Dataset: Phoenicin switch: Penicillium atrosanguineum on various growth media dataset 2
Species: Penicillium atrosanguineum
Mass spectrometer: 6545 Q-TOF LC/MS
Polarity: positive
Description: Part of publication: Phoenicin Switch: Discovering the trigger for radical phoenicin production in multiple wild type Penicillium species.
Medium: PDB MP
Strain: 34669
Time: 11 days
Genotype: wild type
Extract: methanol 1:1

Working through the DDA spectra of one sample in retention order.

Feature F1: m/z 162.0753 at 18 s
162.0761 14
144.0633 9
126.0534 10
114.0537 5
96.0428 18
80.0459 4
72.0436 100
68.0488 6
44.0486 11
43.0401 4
Ion C6H12NO4+, likely [M+H]+ of C6H11NO4; structure open. Estimated probability 0.88.
Structure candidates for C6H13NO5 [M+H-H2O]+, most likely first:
- 11% Glucosamine, NC1C(O)OC(CO)C(O)C1O
- 8% 2-amino-3,4,5,6-tetrahydroxyhexanal, NC(C=O)C(O)C(O)C(O)CO
- 7% Kanosamine, NC(C(O)C=O)C(O)C(O)CO
- 74% not listed
Peak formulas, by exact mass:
- 44.0486 C2H6N+
- 68.0488 C4H6N+
- 72.0436 C3H6NO+
- 96.0428 C5H6NO+
- 114.0537 C5H8NO2+
- 126.0534 C6H8NO2+
- 144.0633 C6H10NO3+
- 162.0761 precursor

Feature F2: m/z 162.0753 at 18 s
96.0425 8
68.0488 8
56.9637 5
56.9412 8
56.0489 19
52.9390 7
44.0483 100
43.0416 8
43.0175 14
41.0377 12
Ion formula C6H12NO4+; adduct and structure open. Estimated probability 1.00.
Peak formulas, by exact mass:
- 41.0377 C3H5+
- 43.0175 C2H3O+
- 44.0483 C2H6N+
- 56.0489 C3H6N+
- 68.0488 C4H6N+
- 96.0425 C5H6NO+

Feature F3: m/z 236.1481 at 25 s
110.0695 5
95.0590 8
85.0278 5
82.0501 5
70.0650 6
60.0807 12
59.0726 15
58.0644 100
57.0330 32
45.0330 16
Ion formula C10H22NO5+; adduct and structure open. Estimated probability 1.00.
Structure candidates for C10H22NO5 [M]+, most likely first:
- 15% COC1OC(C[N+](C)(C)C)C(O)C(O)C1O
- 12% COC1OC(CO)C(O)C(O)C1[N+](C)(C)C
- 4% C[N+](C)(C)CC(O)CC(=O)OCC(O)CO (in silico)
- 69% not listed
Peak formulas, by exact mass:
- 45.0330 C2H5O+
- 57.0330 C3H5O+
- 58.0644 C3H8N+
- 60.0807 C3H10N+
- 70.0650 C4H8N+
- 85.0278 C4H5O2+

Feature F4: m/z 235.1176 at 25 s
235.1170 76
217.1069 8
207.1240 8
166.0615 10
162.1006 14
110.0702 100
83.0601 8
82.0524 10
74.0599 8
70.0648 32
C11H14N4O2, seen as [M+H]+. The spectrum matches Cyclo(his-pro), c1ncc(CC2NC(=O)C3CCCN3C2=O)[nH]1 (MSI level 2).
Peak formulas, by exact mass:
- 70.0648 C4H8N+
- 83.0601 C4H7N2+
- 110.0702 C5H8N3+
- 162.1006 C9H12N3+
- 166.0615 C7H8N3O2+
- 207.1240 C10H15N4O+
- 217.1069 C11H13N4O+
- 235.1170 precursor

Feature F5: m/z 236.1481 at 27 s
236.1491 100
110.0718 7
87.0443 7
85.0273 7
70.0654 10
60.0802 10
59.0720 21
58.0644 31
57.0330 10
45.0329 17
Ion formula C10H22NO5+; adduct and structure open. Estimated probability 1.00.
Structure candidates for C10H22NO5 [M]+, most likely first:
- 15% COC1OC(C[N+](C)(C)C)C(O)C(O)C1O
- 12% COC1OC(CO)C(O)C(O)C1[N+](C)(C)C
- 4% C[N+](C)(C)CC(O)CC(=O)OCC(O)CO (in silico)
- 69% not listed
Peak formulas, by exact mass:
- 45.0329 C2H5O+
- 57.0330 C3H5O+
- 58.0644 C3H8N+
- 60.0802 C3H10N+
- 70.0654 C4H8N+
- 85.0273 C4H5O2+
- 87.0443 C4H7O2+
- 236.1491 precursor

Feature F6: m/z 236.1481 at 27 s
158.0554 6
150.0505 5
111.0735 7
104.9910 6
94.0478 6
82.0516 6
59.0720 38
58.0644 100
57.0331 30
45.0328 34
Ion formula C10H22NO5+; adduct and structure open. Estimated probability 1.00.
Structure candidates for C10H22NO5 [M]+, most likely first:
- 15% COC1OC(C[N+](C)(C)C)C(O)C(O)C1O
- 12% COC1OC(CO)C(O)C(O)C1[N+](C)(C)C
- 4% C[N+](C)(C)CC(O)CC(=O)OCC(O)CO (in silico)
- 69% not listed
Peak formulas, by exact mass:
- 45.0328 C2H5O+
- 57.0331 C3H5O+
- 58.0644 C3H8N+
- 94.0478 C2H8NO3+

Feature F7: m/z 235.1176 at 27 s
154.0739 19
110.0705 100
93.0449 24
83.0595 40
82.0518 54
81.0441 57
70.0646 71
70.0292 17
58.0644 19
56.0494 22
Formula C11H14N4O2, ion [M+H]+. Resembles Cyclo(his-pro) (O=C1NC(Cc2cnc[nH]2)C(=O)N2CCCC12) but not peak for peak; possibly an isomer.
Peak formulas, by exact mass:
- 56.0494 C3H6N+
- 70.0646 C4H8N+
- 81.0441 C4H5N2+
- 83.0595 C4H7N2+
- 93.0449 C5H5N2+
- 110.0705 C5H8N3+

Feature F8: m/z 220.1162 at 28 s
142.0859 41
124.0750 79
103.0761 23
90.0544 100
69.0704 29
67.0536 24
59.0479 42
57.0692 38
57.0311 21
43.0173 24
Tentative: pantothenic acid (C9H17NO5, [M+H]+), CC(C)(CO)C(O)C(=O)NCCC(=O)O, or a close isomer.
Peak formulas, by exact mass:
- 43.0173 C2H3O+
- 57.0692 C4H9+
- 59.0479 C3H7O+
- 67.0536 C5H7+
- 69.0704 C5H9+
- 90.0544 C3H8NO2+
- 103.0761 C5H11O2+
- 124.0750 C7H10NO+
- 142.0859 C7H12NO2+

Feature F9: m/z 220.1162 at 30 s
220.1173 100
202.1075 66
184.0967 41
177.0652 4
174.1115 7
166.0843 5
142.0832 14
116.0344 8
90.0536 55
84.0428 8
Ion formula C9H18NO5+; adduct and structure open. Estimated probability 0.92.
Structure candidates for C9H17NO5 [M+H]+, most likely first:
- 31% pantothenic acid, CC(C)(CO)C(O)C(=O)NCCC(=O)O
- 69% not listed
Peak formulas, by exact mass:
- 84.0428 C4H6NO+
- 90.0536 C3H8NO2+
- 116.0344 C4H6NO3+
- 166.0843 C9H12NO2+
- 174.1115 C8H16NO3+
- 184.0967 C9H14NO3+
- 202.1075 C9H16NO4+
- 220.1173 precursor

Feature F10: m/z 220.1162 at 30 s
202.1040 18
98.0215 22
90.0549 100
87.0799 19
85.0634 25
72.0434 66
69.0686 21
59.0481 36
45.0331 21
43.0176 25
Tentative: pantothenic acid (C9H17NO5, [M+H]+), CC(C)(CO)C(O)C(=O)NCCC(=O)O, or a close isomer.
Peak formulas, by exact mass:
- 59.0481 C3H7O+
- 69.0686 C5H9+
- 72.0434 C3H6NO+
- 85.0634 C5H9O+
- 87.0799 C5H11O+
- 90.0549 C3H8NO2+
- 98.0215 C4H4NO2+

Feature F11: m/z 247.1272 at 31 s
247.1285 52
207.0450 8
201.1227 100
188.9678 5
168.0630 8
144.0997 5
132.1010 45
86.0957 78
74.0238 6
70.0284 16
Ion C10H19N2O5+, likely [M+H]+ of C10H18N2O5; structure open. Estimated probability 0.96.
Structure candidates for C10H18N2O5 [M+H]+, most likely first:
- 43% beta-Aspartylleucine, CC(C)CC(NC(=O)CC(N)C(=O)O)C(=O)O
- 3% Asp-Ile, CCC(C)C(NC(=O)C(N)CC(=O)O)C(=O)O
- 54% not listed
Peak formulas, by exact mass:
- 70.0284 C3H4NO+
- 74.0238 C2H4NO2+
- 86.0957 C5H12N+
- 132.1010 C6H14NO2+
- 144.0997 C7H14NO2+
- 201.1227 C9H17N2O3+
- 247.1285 precursor

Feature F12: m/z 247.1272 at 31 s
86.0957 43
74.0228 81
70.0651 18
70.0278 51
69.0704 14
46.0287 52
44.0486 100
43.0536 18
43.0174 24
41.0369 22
Ion C10H19N2O5+, likely [M+H]+ of C10H18N2O5; structure open. Likely class: Carboxylic acids and derivatives. Estimated probability 0.97.
Structure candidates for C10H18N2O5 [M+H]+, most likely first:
- 38% beta-Aspartylleucine, CC(C)CC(NC(=O)CC(N)C(=O)O)C(=O)O
- 4% Leu-Asp, CC(C)CC(N)C(=O)NC(CC(=O)O)C(=O)O
- 58% not listed
Peak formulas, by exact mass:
- 41.0369 C3H5+
- 43.0174 C2H3O+
- 43.0536 C3H7+
- 44.0486 C2H6N+
- 46.0287 CH4NO+
- 69.0704 C5H9+
- 70.0278 C3H4NO+
- 70.0651 C4H8N+
- 74.0228 C2H4NO2+
- 86.0957 C5H12N+

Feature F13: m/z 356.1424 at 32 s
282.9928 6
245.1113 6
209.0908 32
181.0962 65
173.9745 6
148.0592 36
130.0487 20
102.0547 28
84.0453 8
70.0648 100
Ion C15H22N3O7+, likely [M+H]+ of C15H21N3O7; structure open. Estimated probability 0.91.
Structure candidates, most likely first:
- 18% O=C(O)CCC(NC(=O)C1CCCN1C(=O)C1CCC(=O)N1)C(=O)O as [M+H]+ (in silico)
- 4% Glu-Pro-Glu, NC(CCC(=O)O)C(=O)N1CCCC1C(=O)NC(CCC(=O)O)C(=O)O as [M+H-H2O]+
- 78% not listed
Peak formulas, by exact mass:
- 70.0648 C4H8N+
- 84.0453 C4H6NO+
- 102.0547 C4H8NO2+
- 130.0487 C5H8NO3+
- 148.0592 C5H10NO4+
- 181.0962 C9H13N2O2+
- 209.0908 C10H13N2O3+
- 245.1113 C10H17N2O5+

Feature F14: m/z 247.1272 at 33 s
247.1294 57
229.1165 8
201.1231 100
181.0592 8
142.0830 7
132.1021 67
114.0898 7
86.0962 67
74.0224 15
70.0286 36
Ion C10H19N2O5+, likely [M+H]+ of C10H18N2O5; structure open. Estimated probability 0.97.
Structure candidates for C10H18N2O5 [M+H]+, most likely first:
- 43% beta-Aspartylleucine, CC(C)CC(NC(=O)CC(N)C(=O)O)C(=O)O
- 3% Asp-Ile, CCC(C)C(NC(=O)C(N)CC(=O)O)C(=O)O
- 54% not listed
Peak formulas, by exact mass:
- 70.0286 C3H4NO+
- 74.0224 C2H4NO2+
- 86.0962 C5H12N+
- 114.0898 C6H12NO+
- 132.1021 C6H14NO2+
- 181.0592 C8H9N2O3+
- 201.1231 C9H17N2O3+
- 229.1165 C10H17N2O4+
- 247.1294 precursor

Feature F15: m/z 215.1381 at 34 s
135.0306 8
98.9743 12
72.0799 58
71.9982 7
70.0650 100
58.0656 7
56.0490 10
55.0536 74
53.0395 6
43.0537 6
Ion C10H19N2O3+, likely [M+H]+ of C10H18N2O3; structure open. Likely class: Carboxylic acids and derivatives. Estimated probability 0.95.
Structure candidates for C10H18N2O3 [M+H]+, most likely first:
- 13% Valylproline, CC(C)C(N)C(=O)N1CCCC1C(=O)O
- 4% 2-[[2-(cyclopropylamino)acetyl]amino]-3-methylbutanoic acid, CC(C)C(NC(=O)CNC1CC1)C(=O)O
- 83% not listed
Peak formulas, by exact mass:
- 43.0537 C3H7+
- 53.0395 C4H5+
- 55.0536 C4H7+
- 56.0490 C3H6N+
- 58.0656 C3H8N+
- 70.0650 C4H8N+
- 72.0799 C4H10N+

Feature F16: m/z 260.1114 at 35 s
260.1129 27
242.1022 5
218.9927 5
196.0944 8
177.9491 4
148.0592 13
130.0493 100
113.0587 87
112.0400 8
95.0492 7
Ion C11H18NO6+, likely [M+H]+ of C11H17NO6; structure open. Estimated probability 0.80.
Peak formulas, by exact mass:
- 95.0492 C6H7O+
- 112.0400 C5H6NO2+
- 113.0587 C6H9O2+
- 130.0493 C5H8NO3+
- 148.0592 C5H10NO4+
- 196.0944 C10H14NO3+
- 242.1022 C11H16NO5+
- 260.1129 precursor

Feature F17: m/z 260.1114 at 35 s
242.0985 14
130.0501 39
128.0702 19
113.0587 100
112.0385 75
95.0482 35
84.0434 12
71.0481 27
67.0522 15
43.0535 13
Best ion formula, uncertain: C11H18NO6+. Estimated probability 0.73.
Peak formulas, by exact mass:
- 43.0535 C3H7+
- 67.0522 C5H7+
- 71.0481 C4H7O+
- 84.0434 C4H6NO+
- 95.0482 C6H7O+
- 112.0385 C5H6NO2+
- 113.0587 C6H9O2+
- 128.0702 C6H10NO2+
- 130.0501 C5H8NO3+

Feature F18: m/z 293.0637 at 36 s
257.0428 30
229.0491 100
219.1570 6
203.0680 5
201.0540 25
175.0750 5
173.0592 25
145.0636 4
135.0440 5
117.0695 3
Ion C14H13O7+, likely [M+H]+ of C14H12O7; structure open. Estimated probability 0.98.
Peak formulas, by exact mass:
- 135.0440 C8H7O2+
- 173.0592 C11H9O2+
- 175.0750 C11H11O2+
- 201.0540 C12H9O3+
- 203.0680 C12H11O3+
- 229.0491 C13H9O4+
- 257.0428 C14H9O5+

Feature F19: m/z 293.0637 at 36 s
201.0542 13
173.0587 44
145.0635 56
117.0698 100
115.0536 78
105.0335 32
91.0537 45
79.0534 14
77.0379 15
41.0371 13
Ion C14H13O7+, likely [M+H]+ of C14H12O7; structure open. Estimated probability 0.97.
Peak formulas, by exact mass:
- 41.0371 C3H5+
- 77.0379 C6H5+
- 79.0534 C6H7+
- 91.0537 C7H7+
- 105.0335 C7H5O+
- 115.0536 C9H7+
- 117.0698 C9H9+
- 145.0635 C10H9O+
- 173.0587 C11H9O2+
- 201.0542 C12H9O3+

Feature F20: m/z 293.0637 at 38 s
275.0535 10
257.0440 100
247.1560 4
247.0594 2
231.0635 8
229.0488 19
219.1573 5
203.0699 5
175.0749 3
Ion C14H13O7+, likely [M+H]+ of C14H12O7; structure open. Estimated probability 0.99.
Peak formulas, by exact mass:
- 203.0699 C12H11O3+
- 229.0488 C13H9O4+
- 231.0635 C13H11O4+
- 257.0440 C14H9O5+
- 275.0535 C14H11O6+

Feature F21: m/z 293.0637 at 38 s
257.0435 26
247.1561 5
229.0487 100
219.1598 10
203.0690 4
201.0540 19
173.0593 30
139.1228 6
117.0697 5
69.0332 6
Ion C14H13O7+, likely [M+H]+ of C14H12O7; structure open. Estimated probability 0.96.
Peak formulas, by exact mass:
- 69.0332 C4H5O+
- 117.0697 C9H9+
- 173.0593 C11H9O2+
- 201.0540 C12H9O3+
- 203.0690 C12H11O3+
- 229.0487 C13H9O4+
- 257.0435 C14H9O5+

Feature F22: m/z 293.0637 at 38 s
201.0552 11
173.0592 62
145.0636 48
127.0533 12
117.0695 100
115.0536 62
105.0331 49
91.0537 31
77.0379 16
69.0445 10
Ion C14H13O7+, likely [M+H]+ of C14H12O7; structure open. Estimated probability 0.95.
Peak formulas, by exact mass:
- 77.0379 C6H5+
- 91.0537 C7H7+
- 105.0331 C7H5O+
- 115.0536 C9H7+
- 117.0695 C9H9+
- 127.0533 C10H7+
- 145.0636 C10H9O+
- 173.0592 C11H9O2+
- 201.0552 C12H9O3+

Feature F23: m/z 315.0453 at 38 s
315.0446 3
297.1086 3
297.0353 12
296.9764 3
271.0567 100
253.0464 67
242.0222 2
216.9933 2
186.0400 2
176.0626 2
Ion C14H12NaO7+, likely [M+Na]+ of C14H12O7; structure open. This ion alone may not settle the call. Estimated probability 0.91.
Peak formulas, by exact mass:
- 253.0464 C13H10NaO4+
- 271.0567 C13H12NaO5+
- 297.0353 C14H10NaO6+
- 315.0446 precursor

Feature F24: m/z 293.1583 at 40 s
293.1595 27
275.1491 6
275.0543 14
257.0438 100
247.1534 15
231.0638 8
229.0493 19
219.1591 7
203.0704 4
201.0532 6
Unassigned.

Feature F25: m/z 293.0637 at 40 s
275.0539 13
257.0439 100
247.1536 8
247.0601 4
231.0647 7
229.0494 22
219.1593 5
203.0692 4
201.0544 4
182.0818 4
Ion C14H13O7+, likely [M+H]+ of C14H12O7; structure open. Estimated probability 0.98.
Peak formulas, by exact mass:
- 203.0692 C12H11O3+
- 229.0494 C13H9O4+
- 231.0647 C13H11O4+
- 257.0439 C14H9O5+
- 275.0539 C14H11O6+

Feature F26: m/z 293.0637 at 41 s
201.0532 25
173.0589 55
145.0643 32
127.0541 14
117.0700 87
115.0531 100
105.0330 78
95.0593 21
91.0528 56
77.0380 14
Ion C14H13O7+, likely [M+H]+ of C14H12O7; structure open. Estimated probability 0.95.
Peak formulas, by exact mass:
- 77.0380 C6H5+
- 91.0528 C7H7+
- 105.0330 C7H5O+
- 115.0531 C9H7+
- 117.0700 C9H9+
- 127.0541 C10H7+
- 145.0643 C10H9O+
- 173.0589 C11H9O2+
- 201.0532 C12H9O3+

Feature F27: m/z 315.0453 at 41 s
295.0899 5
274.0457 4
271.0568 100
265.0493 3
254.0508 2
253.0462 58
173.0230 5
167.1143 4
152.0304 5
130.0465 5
Ion C14H12NaO7+, likely [M+Na]+ of C14H12O7; structure open. This ion alone may not settle the call. Estimated probability 0.91.
Peak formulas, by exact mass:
- 253.0462 C13H10NaO4+
- 271.0568 C13H12NaO5+

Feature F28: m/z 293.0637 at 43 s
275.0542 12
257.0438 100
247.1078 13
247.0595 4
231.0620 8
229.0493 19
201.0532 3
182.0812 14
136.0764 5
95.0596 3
Ion C14H13O7+, likely [M+H]+ of C14H12O7; structure open. Estimated probability 0.96.
Peak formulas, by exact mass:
- 229.0493 C13H9O4+
- 231.0620 C13H11O4+
- 247.0595 C13H11O5+
- 257.0438 C14H9O5+
- 275.0542 C14H11O6+

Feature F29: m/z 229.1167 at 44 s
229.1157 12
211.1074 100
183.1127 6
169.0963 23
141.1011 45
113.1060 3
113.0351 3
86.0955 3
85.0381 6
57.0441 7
Ion C10H17N2O4+, likely [M+H]+ of C10H16N2O4; structure open. Likely class: Carboxylic acids and derivatives. Estimated probability 0.99.
Structure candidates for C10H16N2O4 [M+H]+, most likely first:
- 43% CC(C)CC1NC(=O)C(CC(=O)O)NC1=O
- 3% 2-(5-butan-2-yl-3,6-dioxopiperazin-2-yl)acetic acid, CCC(C)C1NC(=O)C(CC(=O)O)NC1=O (in silico)
- 54% not listed
Peak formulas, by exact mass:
- 57.0441 C2H5N2+
- 85.0381 C3H5N2O+
- 141.1011 C7H13N2O+
- 169.0963 C8H13N2O2+
- 183.1127 C9H15N2O2+
- 211.1074 C10H15N2O3+
- 229.1157 precursor

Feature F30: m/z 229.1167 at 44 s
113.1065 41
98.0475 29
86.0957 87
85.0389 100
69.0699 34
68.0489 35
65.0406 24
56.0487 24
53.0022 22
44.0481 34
Ion C10H17N2O4+, likely [M+H]+ of C10H16N2O4; structure open. Estimated probability 0.93.
Structure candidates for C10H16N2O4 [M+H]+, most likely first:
- 14% CC(C)CC1NC(=O)C(CC(=O)O)NC1=O
- 86% not listed
Peak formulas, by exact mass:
- 44.0481 C2H6N+
- 53.0022 C3HO+
- 56.0487 C3H6N+
- 68.0489 C4H6N+
- 69.0699 C5H9+
- 85.0389 C3H5N2O+
- 86.0957 C5H12N+
- 113.1065 C6H13N2+

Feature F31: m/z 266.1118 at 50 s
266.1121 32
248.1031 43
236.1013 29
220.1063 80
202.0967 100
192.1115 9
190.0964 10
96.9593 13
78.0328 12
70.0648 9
Ion C12H16N3O4+, likely [M+H]+ of C12H15N3O4; structure open. Estimated probability 0.75.
Peak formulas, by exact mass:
- 70.0648 C4H8N+
- 78.0328 C5H4N+
- 190.0964 C10H12N3O+
- 192.1115 C10H14N3O+
- 202.0967 C11H12N3O+
- 220.1063 C11H14N3O2+
- 236.1013 C11H14N3O3+
- 248.1031 C12H14N3O3+
- 266.1121 precursor

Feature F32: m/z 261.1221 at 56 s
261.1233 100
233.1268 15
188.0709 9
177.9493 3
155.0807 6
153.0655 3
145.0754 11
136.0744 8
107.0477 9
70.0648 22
[M+H]+ of C14H16N2O3: cyclo(tyrosyl-prolyl), O=C1NC(Cc2ccc(O)cc2)C(=O)N2CCCC12, or an isomer much like it. Estimated probability 0.92.
Structure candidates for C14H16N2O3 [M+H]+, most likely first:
- 92% cyclo(tyrosyl-prolyl), O=C1NC(Cc2ccc(O)cc2)C(=O)N2CCCC12
- 3% O=C1NC2CCCN(C2=O)C1Cc1ccc(O)cc1
- 5% not listed
Peak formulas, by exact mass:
- 70.0648 C4H8N+
- 107.0477 C7H7O+
- 136.0744 C8H10NO+
- 145.0754 C9H9N2+
- 153.0655 C7H9N2O2+
- 155.0807 C7H11N2O2+
- 188.0709 C11H10NO2+
- 233.1268 C13H17N2O2+
- 261.1233 precursor

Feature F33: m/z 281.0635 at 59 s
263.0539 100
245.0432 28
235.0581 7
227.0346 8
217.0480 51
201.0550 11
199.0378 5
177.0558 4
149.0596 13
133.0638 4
Ion C13H13O7+, likely [M+H]+ of C13H12O7; structure open. Estimated probability 0.93.
Peak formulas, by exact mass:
- 149.0596 C9H9O2+
- 199.0378 C12H7O3+
- 201.0550 C12H9O3+
- 217.0480 C12H9O4+
- 227.0346 C13H7O4+
- 235.0581 C12H11O5+
- 245.0432 C13H9O5+
- 263.0539 C13H11O6+

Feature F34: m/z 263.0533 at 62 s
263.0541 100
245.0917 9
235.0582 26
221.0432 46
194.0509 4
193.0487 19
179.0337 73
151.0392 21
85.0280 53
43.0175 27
Ion C13H11O6+, likely [M+H]+ of C13H10O6; structure open. Estimated probability 0.91.
Structure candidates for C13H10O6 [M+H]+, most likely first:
- 34% CC1=CC(=O)C(=Cc2c(O)cc(C)oc2=O)C(=O)O1
- 6% Erubescenschromone A, CC1=CC(=O)C2(COc3cc(O)c(O)cc3C2=O)O1
- 60% not listed
Peak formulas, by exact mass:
- 43.0175 C2H3O+
- 85.0280 C4H5O2+
- 151.0392 C8H7O3+
- 179.0337 C9H7O4+
- 193.0487 C10H9O4+
- 221.0432 C11H9O5+
- 235.0582 C12H11O5+
- 263.0541 precursor

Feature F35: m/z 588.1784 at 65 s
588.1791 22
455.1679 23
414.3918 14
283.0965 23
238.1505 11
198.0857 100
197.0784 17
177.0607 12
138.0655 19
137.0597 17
No confident match or formula.

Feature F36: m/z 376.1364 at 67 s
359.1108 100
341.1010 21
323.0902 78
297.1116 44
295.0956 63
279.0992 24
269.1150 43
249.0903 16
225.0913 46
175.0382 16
Ion formula C19H22NO7+; adduct and structure open. Estimated probability 0.98.
Peak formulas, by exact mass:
- 175.0382 C10H7O3+
- 225.0913 C15H13O2+
- 249.0903 C17H13O2+
- 269.1150 C17H17O3+
- 279.0992 C18H15O3+
- 295.0956 C18H15O4+
- 297.1116 C18H17O4+
- 323.0902 C19H15O5+
- 341.1010 C19H17O6+
- 359.1108 C19H19O7+

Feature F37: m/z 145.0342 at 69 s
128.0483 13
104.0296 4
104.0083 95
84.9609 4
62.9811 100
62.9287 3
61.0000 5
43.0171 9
Unassigned.

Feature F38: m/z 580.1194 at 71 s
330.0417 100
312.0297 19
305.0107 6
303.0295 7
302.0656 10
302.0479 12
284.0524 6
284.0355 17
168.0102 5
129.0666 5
Ion C24H26N3O12S+, likely [M+H]+ of C24H25N3O12S; structure open. Estimated probability 0.94.
Peak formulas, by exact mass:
- 129.0666 C5H9N2O2+
- 168.0102 C7H6NO2S+
